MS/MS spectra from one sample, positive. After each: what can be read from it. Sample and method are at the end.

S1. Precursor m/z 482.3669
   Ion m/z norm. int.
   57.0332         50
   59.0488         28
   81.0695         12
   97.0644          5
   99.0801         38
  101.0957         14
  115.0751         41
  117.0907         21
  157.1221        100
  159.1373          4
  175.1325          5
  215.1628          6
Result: C24H52NO8+; most likely C24H48O8 as [M+NH4]+. No structure assigned. Elutes at 969 s.
Peaks: 215.1628: C12H23O3+ | 175.1325: C9H19O3+ | 159.1373: C9H19O2+ | 157.1221: C9H17O2+ | 117.0907: C6H13O2+ | 115.0751: C6H11O2+ | 101.0957: C6H13O+ | 99.0801: C6H11O+ | 97.0644: C6H9O+ | 81.0695: C6H9+ | 59.0488: C3H7O+ | 57.0332: C3H5O+
Possible structures for C24H48O8 [M+NH4]+ (probability): 0.22 C=CCOCC(C)OCC(C)OCC(C)OCC(C)OCC(C)OCC(C)OCC(C)O (in silico) | 0.78 other

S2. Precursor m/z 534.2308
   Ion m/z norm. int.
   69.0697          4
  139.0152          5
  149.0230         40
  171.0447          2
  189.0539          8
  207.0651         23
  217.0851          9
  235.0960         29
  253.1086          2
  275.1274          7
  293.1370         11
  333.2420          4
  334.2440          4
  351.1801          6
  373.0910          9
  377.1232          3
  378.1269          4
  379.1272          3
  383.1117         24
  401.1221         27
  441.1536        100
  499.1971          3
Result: C27H36NO10+; most likely C27H32O10 as [M+NH4]+. No structure assigned. Elutes at 951 s.
Peaks: 441.1536: C24H25O8+ (loss of C3H11NO2) | 401.1221: C21H21O8+ (loss of C6H15NO2) | 373.0910: C19H17O8+ (loss of C8H19NO2) | 351.1801: C19H27O6+ (loss of C8H9NO4) | 293.1370: C16H21O5+ | 275.1274: C16H19O4+ | 235.0960: C13H15O4+ | 217.0851: C13H13O3+ | 207.0651: C11H11O4+ | 189.0539: C11H9O3+ | 149.0230: C8H5O3+ | 69.0697: C5H9+

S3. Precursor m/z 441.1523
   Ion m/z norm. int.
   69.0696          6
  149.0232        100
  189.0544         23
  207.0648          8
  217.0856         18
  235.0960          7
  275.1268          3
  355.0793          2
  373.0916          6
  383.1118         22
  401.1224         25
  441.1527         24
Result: Ion formula C24H25O8+; adduct and structure open. Elutes at 952 s.
Peaks: 441.1527: precursor | 401.1224: C21H21O8+ (loss of C3H4) | 383.1118: C21H19O7+ (loss of C3H6O) | 373.0916: C19H17O8+ (loss of C5H8) | 235.0960: C13H15O4+ | 217.0856: C13H13O3+ | 207.0648: C11H11O4+ | 189.0544: C11H9O3+ | 149.0232: C8H5O3+ | 69.0696: C5H9+

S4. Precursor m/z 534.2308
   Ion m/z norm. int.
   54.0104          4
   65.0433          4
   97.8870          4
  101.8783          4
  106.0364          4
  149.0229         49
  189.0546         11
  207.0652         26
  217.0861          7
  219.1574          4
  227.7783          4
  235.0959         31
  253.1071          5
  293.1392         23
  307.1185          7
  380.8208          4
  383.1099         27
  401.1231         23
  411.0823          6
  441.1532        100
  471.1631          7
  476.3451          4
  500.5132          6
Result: Ion formula C27H36NO10+; adduct and structure open. Elutes at 965 s.
Peaks: 471.1631: C25H27O9+ (loss of C2H9NO) | 441.1532: C24H25O8+ (loss of C3H11NO2) | 401.1231: C21H21O8+ (loss of C6H15NO2) | 293.1392: C19H19NO2+• | 253.1071: C13H17O5+ | 235.0959: C13H15O4+ | 217.0861: C13H13O3+ | 207.0652: C11H11O4+ | 189.0546: C11H9O3+ | 149.0229: C8H5O3+

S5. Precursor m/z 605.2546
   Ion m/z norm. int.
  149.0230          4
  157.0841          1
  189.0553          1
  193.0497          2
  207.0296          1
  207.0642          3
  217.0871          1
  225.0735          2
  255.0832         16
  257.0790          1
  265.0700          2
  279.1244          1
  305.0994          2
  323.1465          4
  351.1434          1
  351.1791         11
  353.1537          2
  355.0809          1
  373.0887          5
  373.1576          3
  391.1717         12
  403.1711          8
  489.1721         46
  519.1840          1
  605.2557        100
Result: C29H42NaO12+; most likely C29H42O12 as [M+Na]+. No structure assigned. Elutes at 954 s.
Peaks: 605.2557: precursor | 489.1721: C23H30NaO10+ (loss of C6H12O2) | 403.1711: C20H28NaO7+ | 391.1717: C19H28NaO7+ | 373.0887: C17H18NaO8+ | 351.1791: C19H27O6+ | 323.1465: C15H24NaO6+ | 265.0700: C13H13O6+ | 255.0832: C10H16NaO6+ | 225.0735: C9H14NaO5+ | 207.0642: C11H11O4+ | 193.0497: C10H9O4+ | 149.0230: C8H5O3+

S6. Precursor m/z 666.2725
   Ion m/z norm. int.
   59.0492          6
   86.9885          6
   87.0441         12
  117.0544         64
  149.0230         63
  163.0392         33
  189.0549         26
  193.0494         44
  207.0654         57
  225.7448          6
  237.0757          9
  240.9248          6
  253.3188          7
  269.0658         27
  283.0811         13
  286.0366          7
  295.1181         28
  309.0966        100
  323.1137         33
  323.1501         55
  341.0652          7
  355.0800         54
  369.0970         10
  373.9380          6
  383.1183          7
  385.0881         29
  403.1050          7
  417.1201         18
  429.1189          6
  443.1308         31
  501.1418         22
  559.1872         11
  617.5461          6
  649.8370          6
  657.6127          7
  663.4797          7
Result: Ion formula C32H44NO14+; adduct and structure open. Elutes at 947 s.
Peaks: 559.1872: C24H33NO14+• | 383.1183: C14H23O12+ | 369.0970: C20H17O7+ | 355.0800: C19H15O7+ | 341.0652: C18H13O7+ | 323.1501: C20H21NO3+• | 323.1137: C19H17NO4+• | 309.0966: C15H17O7+ | 283.0811: C13H15O7+ | 269.0658: C12H13O7+ | 237.0757: C12H13O5+ | 207.0654: C11H11O4+ | 193.0494: C10H9O4+ | 189.0549: C11H9O3+ | 163.0392: C9H7O3+ | 149.0230: C8H5O3+ | 117.0544: C5H9O3+ | 87.0441: C4H7O2+ | 59.0492: C3H7O+

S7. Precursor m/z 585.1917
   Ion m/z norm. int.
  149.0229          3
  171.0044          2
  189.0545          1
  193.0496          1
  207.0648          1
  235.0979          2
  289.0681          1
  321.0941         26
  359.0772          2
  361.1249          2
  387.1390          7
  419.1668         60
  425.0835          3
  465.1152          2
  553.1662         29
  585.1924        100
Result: C28H34NaO12+; most likely C28H34O12 as [M+Na]+. No structure assigned. Elutes at 958 s.
Peaks: 585.1924: precursor | 553.1662: C27H30NaO11+ (loss of CH4O) | 425.0835: C20H18NaO9+ (loss of C8H16O3) | 419.1668: C20H28NaO8+ (loss of C8H6O4) | 387.1390: C19H24NaO7+ (loss of C9H10O5) | 321.0941: C14H18NaO7+ | 149.0229: C8H5O3+

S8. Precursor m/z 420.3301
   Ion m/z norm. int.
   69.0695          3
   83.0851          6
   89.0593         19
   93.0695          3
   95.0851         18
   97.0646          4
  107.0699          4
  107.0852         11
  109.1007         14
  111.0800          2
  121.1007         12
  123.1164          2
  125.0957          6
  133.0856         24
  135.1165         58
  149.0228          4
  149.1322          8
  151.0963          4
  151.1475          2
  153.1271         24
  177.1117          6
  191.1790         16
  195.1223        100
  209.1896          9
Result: C22H46NO6+; most likely C22H42O6 as [M+NH4]+. No structure assigned. Elutes at 963 s.
Peaks: 209.1896: C14H25O+ | 195.1223: C8H19O5+ | 191.1790: C14H23+ | 153.1271: C10H17O+ | 151.0963: C6H15O4+ | 149.1322: C11H17+ | 135.1165: C10H15+ | 125.0957: C8H13O+ | 121.1007: C9H13+ | 109.1007: C8H13+ | 107.0852: C8H11+ | 107.0699: C4H11O3+ | 97.0646: C6H9O+ | 95.0851: C7H11+ | 83.0851: C6H11+

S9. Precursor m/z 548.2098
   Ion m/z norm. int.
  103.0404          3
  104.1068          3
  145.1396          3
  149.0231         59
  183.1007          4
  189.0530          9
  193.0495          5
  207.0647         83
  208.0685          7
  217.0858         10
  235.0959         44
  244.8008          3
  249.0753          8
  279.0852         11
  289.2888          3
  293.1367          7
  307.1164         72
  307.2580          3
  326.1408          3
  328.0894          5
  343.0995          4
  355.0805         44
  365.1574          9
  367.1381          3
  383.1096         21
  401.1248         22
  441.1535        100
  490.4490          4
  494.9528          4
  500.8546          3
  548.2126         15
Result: Ion formula C27H34NO11+; adduct and structure open. Elutes at 951 s.
Peaks: 548.2126: precursor | 441.1535: C24H25O8+ (loss of C3H9NO3) | 401.1248: C24H19NO5+• | 365.1574: C19H25O7+ (loss of C8H9NO4) | 355.0805: C19H15O7+ (loss of C8H19NO4) | 307.1164: C16H19O6+ | 293.1367: C16H21O5+ | 279.0852: C14H15O6+ | 249.0753: C13H13O5+ | 235.0959: C13H15O4+ | 217.0858: C13H13O3+ | 207.0647: C11H11O4+ | 193.0495: C10H9O4+ | 149.0231: C8H5O3+

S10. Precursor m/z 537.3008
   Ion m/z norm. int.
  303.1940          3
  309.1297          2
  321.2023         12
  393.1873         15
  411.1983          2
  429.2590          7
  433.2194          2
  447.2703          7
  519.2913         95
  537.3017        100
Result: C27H46NaO9+; most likely C27H46O9 as [M+Na]+. No structure assigned. Elutes at 961 s.
Peaks: 537.3017: precursor | 519.2913: C27H44NaO8+ (loss of H2O) | 447.2703: C24H40NaO6+ (loss of C3H6O3) | 429.2590: C24H38NaO5+ (loss of C3H8O4) | 393.1873: C19H30NaO7+ (loss of C8H16O2) | 321.2023: C17H30NaO4+

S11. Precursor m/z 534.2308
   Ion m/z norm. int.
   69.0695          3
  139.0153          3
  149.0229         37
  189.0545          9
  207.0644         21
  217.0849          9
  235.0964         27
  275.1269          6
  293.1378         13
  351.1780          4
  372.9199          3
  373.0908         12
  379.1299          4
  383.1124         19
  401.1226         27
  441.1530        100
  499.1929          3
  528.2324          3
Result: C27H36NO10+; most likely C27H32O10 as [M+NH4]+. No structure assigned. Elutes at 952 s.
Peaks: 441.1530: C24H25O8+ (loss of C3H11NO2) | 401.1226: C21H21O8+ (loss of C6H15NO2) | 373.0908: C19H17O8+ (loss of C8H19NO2) | 293.1378: C16H21O5+ | 275.1269: C16H19O4+ | 235.0964: C13H15O4+ | 217.0849: C13H13O3+ | 207.0644: C11H11O4+ | 189.0545: C11H9O3+ | 149.0229: C8H5O3+

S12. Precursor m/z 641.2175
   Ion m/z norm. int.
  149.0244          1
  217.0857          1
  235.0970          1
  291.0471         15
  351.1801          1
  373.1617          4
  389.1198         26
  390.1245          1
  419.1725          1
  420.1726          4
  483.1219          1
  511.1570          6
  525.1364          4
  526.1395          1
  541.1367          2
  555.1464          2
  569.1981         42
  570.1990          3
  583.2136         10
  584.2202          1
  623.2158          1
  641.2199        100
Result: C31H38NaO13+; most likely C31H38O13 as [M+Na]+. No structure assigned. Elutes at 963 s.
Peaks: 641.2199: precursor | 583.2136: C29H36NaO11+ (loss of C2H2O2) | 525.1364: C25H26NaO11+ (loss of C6H12O2) | 389.1198: C18H22NaO8+ | 373.1617: C19H26NaO6+ | 291.0471: C12H12NaO7+

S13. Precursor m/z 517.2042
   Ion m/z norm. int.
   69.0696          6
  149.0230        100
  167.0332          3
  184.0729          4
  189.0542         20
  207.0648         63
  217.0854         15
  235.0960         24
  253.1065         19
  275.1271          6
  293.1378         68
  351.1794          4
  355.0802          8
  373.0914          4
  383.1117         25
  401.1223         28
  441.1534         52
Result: Ion formula C27H33O10+; adduct and structure open. Elutes at 965 s.
Peaks: 441.1534: C24H25O8+ (loss of C3H8O2) | 401.1223: C21H21O8+ (loss of C6H12O2) | 383.1117: C21H19O7+ (loss of C6H14O3) | 373.0914: C19H17O8+ (loss of C8H16O2) | 355.0802: C19H15O7+ (loss of C8H18O3) | 293.1378: C16H21O5+ | 275.1271: C16H19O4+ | 253.1065: C13H17O5+ | 235.0960: C13H15O4+ | 217.0854: C13H13O3+ | 207.0648: C11H11O4+ | 189.0542: C11H9O3+ | 149.0230: C8H5O3+ | 69.0696: C5H9+

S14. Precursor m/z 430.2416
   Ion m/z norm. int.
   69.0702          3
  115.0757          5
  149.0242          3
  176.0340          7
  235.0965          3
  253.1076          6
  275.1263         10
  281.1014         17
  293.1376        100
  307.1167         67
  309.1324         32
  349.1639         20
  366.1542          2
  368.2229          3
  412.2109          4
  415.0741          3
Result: No confident match or formula. Elutes at 954 s.

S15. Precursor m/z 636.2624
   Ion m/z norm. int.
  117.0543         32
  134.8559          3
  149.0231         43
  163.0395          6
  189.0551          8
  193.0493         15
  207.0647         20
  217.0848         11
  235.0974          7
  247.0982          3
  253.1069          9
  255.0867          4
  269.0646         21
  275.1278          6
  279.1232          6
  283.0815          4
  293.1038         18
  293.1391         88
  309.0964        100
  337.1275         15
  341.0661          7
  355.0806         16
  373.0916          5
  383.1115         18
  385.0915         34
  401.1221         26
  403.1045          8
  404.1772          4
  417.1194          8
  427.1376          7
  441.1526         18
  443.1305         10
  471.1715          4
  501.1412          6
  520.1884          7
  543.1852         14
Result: C31H42NO13+; most likely C31H38O13 as [M+NH4]+. No structure assigned. Elutes at 962 s.
Peaks: 543.1852: C28H31O11+ (loss of C3H11NO2) | 441.1526: C24H25O8+ (loss of C7H17NO5) | 427.1376: C23H23O8+ | 401.1221: C21H21O8+ | 385.0915: C20H17O8+ | 383.1115: C21H19O7+ | 373.0916: C19H17O8+ | 355.0806: C19H15O7+ | 337.1275: C17H21O7+ | 309.0964: C15H17O7+ | 293.1038: C18H15NO3+• | 275.1278: C16H19O4+ | 269.0646: C12H13O7+ | 253.1069: C13H17O5+ | 217.0848: C13H13O3+ | 207.0647: C11H11O4+ | 193.0493: C10H9O4+ | 163.0395: C9H7O3+ | 149.0231: C8H5O3+ | 117.0543: C5H9O3+

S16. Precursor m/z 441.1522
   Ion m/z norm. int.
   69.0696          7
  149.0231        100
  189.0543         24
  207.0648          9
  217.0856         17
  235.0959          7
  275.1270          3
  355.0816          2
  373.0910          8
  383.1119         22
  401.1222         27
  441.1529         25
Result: Ion formula C24H25O8+; adduct and structure open. Elutes at 951 s.
Peaks: 441.1529: precursor | 401.1222: C21H21O8+ (loss of C3H4) | 383.1119: C21H19O7+ (loss of C3H6O) | 373.0910: C19H17O8+ (loss of C5H8) | 235.0959: C13H15O4+ | 217.0856: C13H13O3+ | 207.0648: C11H11O4+ | 189.0543: C11H9O3+ | 149.0231: C8H5O3+ | 69.0696: C5H9+

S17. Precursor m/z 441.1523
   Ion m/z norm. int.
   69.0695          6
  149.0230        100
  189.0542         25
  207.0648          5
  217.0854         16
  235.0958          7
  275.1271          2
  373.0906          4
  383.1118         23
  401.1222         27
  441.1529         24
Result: Ion formula C24H25O8+; adduct and structure open. Likely class: Benzene and substituted derivatives. Elutes at 967 s.
Peaks: 441.1529: precursor | 401.1222: C21H21O8+ (loss of C3H4) | 383.1118: C21H19O7+ (loss of C3H6O) | 235.0958: C13H15O4+ | 217.0854: C13H13O3+ | 207.0648: C11H11O4+ | 189.0542: C11H9O3+ | 149.0230: C8H5O3+ | 69.0695: C5H9+

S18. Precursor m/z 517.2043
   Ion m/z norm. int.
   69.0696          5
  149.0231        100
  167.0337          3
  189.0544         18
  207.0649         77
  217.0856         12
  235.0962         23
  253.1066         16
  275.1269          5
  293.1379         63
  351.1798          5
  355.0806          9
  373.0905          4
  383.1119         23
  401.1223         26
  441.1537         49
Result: Ion formula C27H33O10+; adduct and structure open. Elutes at 966 s.
Peaks: 441.1537: C24H25O8+ (loss of C3H8O2) | 401.1223: C21H21O8+ (loss of C6H12O2) | 383.1119: C21H19O7+ (loss of C6H14O3) | 355.0806: C19H15O7+ (loss of C8H18O3) | 351.1798: C19H27O6+ (loss of C8H6O4) | 293.1379: C16H21O5+ | 275.1269: C16H19O4+ | 253.1066: C13H17O5+ | 235.0962: C13H15O4+ | 217.0856: C13H13O3+ | 207.0649: C11H11O4+ | 189.0544: C11H9O3+ | 149.0231: C8H5O3+ | 69.0696: C5H9+

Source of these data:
Source given for the study: environmental samples
Instrument: LTQ Orbitrap Elite
Extract: solid phase extraction, PPL 200 mg
Material: bulk seawater dissolved organic matter
Dataset: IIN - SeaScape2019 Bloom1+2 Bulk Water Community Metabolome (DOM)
